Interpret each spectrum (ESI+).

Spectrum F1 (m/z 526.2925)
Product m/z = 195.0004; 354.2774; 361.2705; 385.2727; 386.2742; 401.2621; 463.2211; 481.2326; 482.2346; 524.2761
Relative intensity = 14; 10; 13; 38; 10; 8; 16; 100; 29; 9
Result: Level 3: LPE 22:6 | C27H44NO7P | [M+H]+. RT 6.8 min.
Peak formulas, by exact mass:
m/z 354.2774 C24H36NO+
m/z 361.2705 C23H37O3+
m/z 385.2727 C25H37O3+
m/z 463.2211 C25H36O6P+
m/z 481.2326 C25H38O7P+

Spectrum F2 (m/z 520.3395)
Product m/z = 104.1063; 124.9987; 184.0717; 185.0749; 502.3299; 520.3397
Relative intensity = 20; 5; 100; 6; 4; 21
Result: Level 3: LPC 18:2 | C26H50NO7P | [M+H]+. RT 6.8 min.
Peak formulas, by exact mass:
m/z 104.1063 C5H14NO+
m/z 124.9987 C2H6O4P+
m/z 184.0717 C5H15NO4P+
m/z 520.3397 precursor

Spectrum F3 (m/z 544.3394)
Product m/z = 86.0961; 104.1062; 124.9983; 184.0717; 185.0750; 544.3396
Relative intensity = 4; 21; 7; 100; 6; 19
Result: lysophosphatidylcholine; LPC 20:4; C28H50NO7P; [M+H]+. RT 6.8 min.
Peak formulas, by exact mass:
m/z 86.0961 C5H12N+
m/z 104.1062 C5H14NO+
m/z 124.9983 C2H6O4P+
m/z 184.0717 C5H15NO4P+
m/z 544.3396 precursor

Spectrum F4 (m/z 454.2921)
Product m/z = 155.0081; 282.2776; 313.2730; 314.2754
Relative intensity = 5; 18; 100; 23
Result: LPE 16:0, C21H44NO7P, [M+H]+; lysophosphatidylethanolamine by its class-specific fragments. RT 7.0 min.
Peak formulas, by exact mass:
m/z 282.2776 C18H36NO+
m/z 313.2730 C19H37O3+

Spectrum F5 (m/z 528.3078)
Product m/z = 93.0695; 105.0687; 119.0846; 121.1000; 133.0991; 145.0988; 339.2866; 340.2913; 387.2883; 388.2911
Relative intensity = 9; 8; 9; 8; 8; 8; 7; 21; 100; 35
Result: Level 3: LPE 22:5 | C27H46NO7P | [M+H]+. RT 7.0 min.
Peak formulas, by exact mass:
m/z 93.0695 C7H9+
m/z 105.0687 C8H9+
m/z 119.0846 C9H11+
m/z 121.1000 C9H13+
m/z 339.2866 C21H39O3+
m/z 387.2883 C25H39O3+

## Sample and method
Source given for the study: food metagenome
Instrument: maXis
Study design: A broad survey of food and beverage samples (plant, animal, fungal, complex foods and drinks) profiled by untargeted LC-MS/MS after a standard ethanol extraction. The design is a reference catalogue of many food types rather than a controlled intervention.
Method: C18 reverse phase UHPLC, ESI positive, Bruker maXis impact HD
Setting: solid material, frozen
Material: Turkey_NFS
Extract: ethanol-water (19:1)
Title: GFOP - Food - Beverage - Data set 1
